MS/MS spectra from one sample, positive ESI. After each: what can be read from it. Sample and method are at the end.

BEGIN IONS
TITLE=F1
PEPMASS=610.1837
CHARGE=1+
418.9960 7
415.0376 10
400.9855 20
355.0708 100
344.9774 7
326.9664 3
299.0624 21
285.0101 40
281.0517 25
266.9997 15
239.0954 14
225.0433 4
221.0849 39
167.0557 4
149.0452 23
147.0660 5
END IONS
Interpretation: Not annotated. RT 20.5 min.

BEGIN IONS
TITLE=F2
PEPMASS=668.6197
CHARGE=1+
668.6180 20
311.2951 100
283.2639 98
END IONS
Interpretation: Ion formula probably C41H82NO5+. RT 23.8 min.
Peak assignments: 668.6180 precursor | 311.2951 C20H39O2+ | 283.2639 C18H35O2+

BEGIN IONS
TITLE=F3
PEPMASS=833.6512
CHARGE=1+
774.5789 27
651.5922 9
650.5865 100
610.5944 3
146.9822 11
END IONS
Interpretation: C47H91N2NaO6P+; most likely C47H91N2O6P as [M+Na]+. No structure assigned. Likely class: Sphingolipids. (p = 1.00). RT 22.4 min.
Peak assignments: 774.5789 C44H82NNaO6P+ | 146.9822 C2H5NaO4P+

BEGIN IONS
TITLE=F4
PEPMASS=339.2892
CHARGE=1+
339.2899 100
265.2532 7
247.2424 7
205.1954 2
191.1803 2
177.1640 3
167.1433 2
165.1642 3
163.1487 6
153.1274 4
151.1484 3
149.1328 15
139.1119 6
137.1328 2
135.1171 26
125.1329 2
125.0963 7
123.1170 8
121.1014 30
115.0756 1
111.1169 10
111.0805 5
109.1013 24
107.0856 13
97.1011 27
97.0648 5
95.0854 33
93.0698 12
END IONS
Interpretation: The ion is C21H39O3+. (p = 1.00). RT 23.4 min.
Peak assignments: 339.2899 precursor | 265.2532 C18H33O+ | 247.2424 C18H31+ | 205.1954 C15H25+ | 191.1803 C14H23+ | 177.1640 C13H21+ | 167.1433 C11H19O+ | 165.1642 C12H21+ | 163.1487 C12H19+ | 153.1274 C10H17O+ | 151.1484 C11H19+ | 149.1328 C11H17+ | 139.1119 C9H15O+ | 137.1328 C10H17+ | 135.1171 C10H15+ | 125.1329 C9H17+ | 125.0963 C8H13O+ | 123.1170 C9H15+ | 121.1014 C9H13+ | 111.1169 C8H15+ | 111.0805 C7H11O+ | 109.1013 C8H13+ | 107.0856 C8H11+ | 97.1011 C7H13+ | 97.0648 C6H9O+ | 95.0854 C7H11+ | 93.0698 C7H9+

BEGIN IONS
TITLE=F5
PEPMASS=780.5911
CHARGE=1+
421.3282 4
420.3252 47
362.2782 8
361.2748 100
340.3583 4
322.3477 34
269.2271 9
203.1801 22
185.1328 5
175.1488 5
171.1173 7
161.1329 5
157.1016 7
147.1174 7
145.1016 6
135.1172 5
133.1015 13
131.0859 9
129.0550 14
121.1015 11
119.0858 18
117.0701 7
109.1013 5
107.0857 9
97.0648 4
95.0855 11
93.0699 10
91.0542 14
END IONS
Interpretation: The ion is C45H83NO7P+. Likely class: Glycerophospholipids. (p = 1.00). RT 23.0 min.
Peak assignments: 361.2748 C23H37O3+ | 322.3477 C22H44N+ | 269.2271 C20H29+ | 203.1801 C15H23+ | 185.1328 C14H17+ | 175.1488 C13H19+ | 171.1173 C13H15+ | 161.1329 C12H17+ | 157.1016 C12H13+ | 147.1174 C11H15+ | 145.1016 C11H13+ | 135.1172 C10H15+ | 133.1015 C10H13+ | 131.0859 C10H11+ | 129.0550 C6H9O3+ | 121.1015 C9H13+ | 119.0858 C9H11+ | 117.0701 C9H9+ | 109.1013 C8H13+ | 107.0857 C8H11+ | 97.0648 C6H9O+ | 95.0855 C7H11+ | 93.0699 C7H9+ | 91.0542 C7H7+

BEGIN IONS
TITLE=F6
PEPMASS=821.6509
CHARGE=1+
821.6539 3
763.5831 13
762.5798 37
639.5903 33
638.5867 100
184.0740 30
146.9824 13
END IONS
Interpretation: C46H91N2NaO6P+; most likely C46H91N2O6P as [M+Na]+. No structure assigned. Likely class: Sphingolipids. (p = 0.99). RT 22.8 min.
Peak assignments: 821.6539 precursor | 762.5798 C43H82NNaO6P+ | 146.9824 C2H5NaO4P+

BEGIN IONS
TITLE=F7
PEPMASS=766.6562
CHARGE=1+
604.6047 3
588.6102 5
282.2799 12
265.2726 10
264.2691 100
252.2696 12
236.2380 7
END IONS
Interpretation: C46H88NO7+; most likely C46H89NO8 as [M+H-H2O]+. No structure assigned. Likely class: Sphingolipids. (p = 0.99). RT 23.5 min.
Peak assignments: 588.6102 C40H78NO+ | 282.2799 C18H36NO+ | 264.2691 C18H34N+ | 252.2696 C17H34N+ | 236.2380 C16H30N+

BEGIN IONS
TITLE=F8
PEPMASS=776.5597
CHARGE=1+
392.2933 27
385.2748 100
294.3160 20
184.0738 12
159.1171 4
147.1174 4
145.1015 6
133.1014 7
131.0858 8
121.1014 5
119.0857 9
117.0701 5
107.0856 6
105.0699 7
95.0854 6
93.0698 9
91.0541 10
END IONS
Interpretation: The ion is C45H79NO7P+. Likely class: Glycerophospholipids. (p = 1.00). RT 21.5 min.
Peak assignments: 392.2933 C20H43NO4P+ | 385.2748 C25H37O3+ | 294.3160 C20H40N+ | 184.0738 C5H15NO4P+ | 145.1015 C11H13+ | 133.1014 C10H13+ | 131.0858 C10H11+ | 121.1014 C9H13+ | 119.0857 C9H11+ | 117.0701 C9H9+ | 107.0856 C8H11+ | 105.0699 C8H9+ | 95.0854 C7H11+ | 93.0698 C7H9+ | 91.0541 C7H7+

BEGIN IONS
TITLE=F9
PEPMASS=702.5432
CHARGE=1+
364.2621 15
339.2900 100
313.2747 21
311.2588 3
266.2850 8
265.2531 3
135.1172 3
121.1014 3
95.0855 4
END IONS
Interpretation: C39H77NO7P+; most likely C39H76NO7P as [M+H]+. No structure assigned. Likely class: Glycerophospholipids. (p = 0.99). RT 21.7 min.
Peak assignments: 364.2621 C18H39NO4P+ | 339.2900 C21H39O3+ | 313.2747 C19H37O3+ | 266.2850 C18H36N+

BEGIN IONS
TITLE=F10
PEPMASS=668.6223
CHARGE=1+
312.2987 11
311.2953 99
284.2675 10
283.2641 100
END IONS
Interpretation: Ion formula probably C41H82NO5+. RT 23.6 min.
Peak assignments: 311.2953 C20H39O2+ | 283.2641 C18H35O2+

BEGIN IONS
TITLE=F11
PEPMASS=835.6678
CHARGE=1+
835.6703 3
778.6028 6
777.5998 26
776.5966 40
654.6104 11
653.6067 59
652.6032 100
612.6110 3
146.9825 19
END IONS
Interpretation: [M+Na]+ of SM 42:2;O2, C47H93N2O6P. (p = 1.00). RT 23.1 min.
Peak assignments: 835.6703 precursor | 776.5966 C44H84NNaO6P+ | 146.9825 C2H5NaO4P+

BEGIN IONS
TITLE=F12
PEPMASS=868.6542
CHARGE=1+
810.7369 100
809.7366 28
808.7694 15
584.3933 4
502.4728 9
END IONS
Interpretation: No annotation. RT 20.8 min.

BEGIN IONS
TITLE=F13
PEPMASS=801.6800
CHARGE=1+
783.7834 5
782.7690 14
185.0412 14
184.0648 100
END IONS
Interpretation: Not annotated. RT 23.0 min.

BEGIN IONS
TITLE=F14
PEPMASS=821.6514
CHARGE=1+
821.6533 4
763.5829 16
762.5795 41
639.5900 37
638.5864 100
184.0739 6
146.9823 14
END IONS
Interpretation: C46H91N2NaO6P+; most likely C46H91N2O6P as [M+Na]+. No structure assigned. Likely class: Sphingolipids. (p = 0.99). RT 22.6 min.
Peak assignments: 821.6533 precursor | 762.5795 C43H82NNaO6P+ | 146.9823 C2H5NaO4P+

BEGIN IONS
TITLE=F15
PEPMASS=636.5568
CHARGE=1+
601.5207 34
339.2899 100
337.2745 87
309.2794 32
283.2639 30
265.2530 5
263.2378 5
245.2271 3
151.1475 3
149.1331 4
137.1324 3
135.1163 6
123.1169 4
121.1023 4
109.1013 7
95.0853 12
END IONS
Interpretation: [M+NH4]+ of DG 18:1_18:2, C39H70O5 (rule-based lipid annotation). RT 22.4 min.
Peak assignments: 601.5207 C39H69O4+ | 339.2899 C21H39O3+ | 337.2745 C21H37O3+ | 309.2794 C20H37O2+ | 283.2639 C18H35O2+ | 265.2530 C18H33O+ | 263.2378 C18H31O+ | 149.1331 C11H17+ | 135.1163 C10H15+ | 123.1169 C9H15+ | 121.1023 C9H13+ | 109.1013 C8H13+ | 95.0853 C7H11+

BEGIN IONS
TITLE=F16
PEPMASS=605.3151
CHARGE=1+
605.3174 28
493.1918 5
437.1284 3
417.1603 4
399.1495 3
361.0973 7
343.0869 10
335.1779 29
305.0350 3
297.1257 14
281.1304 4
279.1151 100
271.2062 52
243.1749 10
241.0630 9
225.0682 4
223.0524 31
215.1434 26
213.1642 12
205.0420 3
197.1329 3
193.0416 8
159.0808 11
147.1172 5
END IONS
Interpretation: Level 2: Bis (2,4-di-tert-butylphenyl) pentaerythritol diphosphite | C33H50O6P2 | [M+H]+ | CC(C)(C)c1ccc(OP2OCC3(CO2)COP(Oc2ccc(C(C)(C)C)cc2C(C)(C)C)OC3)c(C(C)(C)C)c1. RT 20.5 min.
Peak assignments: 605.3174 precursor | 335.1779 C19H28O3P+ | 279.1151 C15H20O3P+ | 271.2062 C19H27O+ | 243.1749 C17H23O+ | 223.0524 C11H12O3P+ | 215.1434 C15H19O+ | 213.1642 C16H21+ | 159.0808 C11H11O+

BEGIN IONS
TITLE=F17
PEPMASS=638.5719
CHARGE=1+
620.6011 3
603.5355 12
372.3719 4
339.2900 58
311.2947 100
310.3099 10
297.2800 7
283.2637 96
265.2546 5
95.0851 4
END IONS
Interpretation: diacylglycerol; DG 18:1_18:1; C39H72O5; [M+NH4]+. RT 23.4 min.
Peak assignments: 603.5355 C39H71O4+ | 339.2900 C21H39O3+ | 311.2947 C20H39O2+ | 310.3099 C20H40NO+ | 297.2800 C19H37O2+ | 283.2637 C18H35O2+ | 95.0851 C7H11+

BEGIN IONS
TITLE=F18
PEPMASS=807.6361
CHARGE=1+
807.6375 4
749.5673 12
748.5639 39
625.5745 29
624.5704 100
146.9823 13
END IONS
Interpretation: [M+Na]+ of SM 40:2;O2, C45H89N2O6P. (p = 0.94). RT 22.2 min.
Peak assignments: 807.6375 precursor | 748.5639 C42H80NNaO6P+ | 146.9823 C2H5NaO4P+

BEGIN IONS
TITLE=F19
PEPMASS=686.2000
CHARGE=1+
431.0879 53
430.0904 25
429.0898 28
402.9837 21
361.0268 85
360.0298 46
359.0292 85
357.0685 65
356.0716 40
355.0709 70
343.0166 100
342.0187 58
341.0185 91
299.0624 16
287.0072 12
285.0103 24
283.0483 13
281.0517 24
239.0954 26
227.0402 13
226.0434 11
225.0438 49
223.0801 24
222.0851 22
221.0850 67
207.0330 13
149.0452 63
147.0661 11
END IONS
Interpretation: Unknown. RT 21.7 min.

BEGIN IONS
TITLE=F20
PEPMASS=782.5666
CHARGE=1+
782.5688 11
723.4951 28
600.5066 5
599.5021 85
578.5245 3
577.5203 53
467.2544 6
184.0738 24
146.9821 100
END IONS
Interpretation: [M+Na]+ of PC 34:1, C42H82NO8P. (p = 0.97). RT 20.5 min.
Peak assignments: 782.5688 precursor | 723.4951 C39H73NaO8P+ | 467.2544 C23H41NaO6P+ | 146.9821 C2H5NaO4P+

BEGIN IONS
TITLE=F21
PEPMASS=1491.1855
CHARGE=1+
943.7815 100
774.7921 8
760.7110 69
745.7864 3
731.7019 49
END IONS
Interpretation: Unknown. RT 20.4 min.

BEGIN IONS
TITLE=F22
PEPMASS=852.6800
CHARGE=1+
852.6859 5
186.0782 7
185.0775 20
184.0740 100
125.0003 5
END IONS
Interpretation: [M+H]+ of PC O-42:4, C50H94NO7P (rule-based lipid annotation). RT 22.9 min.
Peak assignments: 852.6859 precursor | 184.0740 C5H15NO4P+ | 125.0003 C2H6O4P+

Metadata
Species: Homo sapiens
Acquired on: LTQ Velos ETD
Run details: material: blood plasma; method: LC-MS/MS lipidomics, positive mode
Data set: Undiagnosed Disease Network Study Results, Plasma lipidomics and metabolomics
